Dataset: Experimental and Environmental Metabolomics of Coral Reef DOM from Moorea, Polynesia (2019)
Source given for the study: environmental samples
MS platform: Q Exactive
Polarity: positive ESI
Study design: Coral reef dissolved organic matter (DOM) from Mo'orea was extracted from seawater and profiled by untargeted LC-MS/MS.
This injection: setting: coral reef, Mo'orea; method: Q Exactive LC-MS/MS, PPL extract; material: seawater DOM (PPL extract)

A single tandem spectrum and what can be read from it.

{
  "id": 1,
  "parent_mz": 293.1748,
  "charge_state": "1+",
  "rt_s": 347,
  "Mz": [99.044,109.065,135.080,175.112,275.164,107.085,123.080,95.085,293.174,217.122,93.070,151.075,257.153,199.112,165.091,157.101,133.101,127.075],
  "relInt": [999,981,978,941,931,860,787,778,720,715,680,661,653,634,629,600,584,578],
  "ion": ["C5H7O2+","C7H9O+","","C12H15O+","C17H23O3+ loss of H2O","C8H11+","","C7H11+","C17H25O4+ (precursor)","C14H17O2+ loss of C3H8O2","C7H9+","C9H11O2+","C17H21O2+ loss of 2 H2O","C14H15O+ loss of C3H10O3","","C12H13+","",""]
}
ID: Composition C17H25O4+; not identified further.
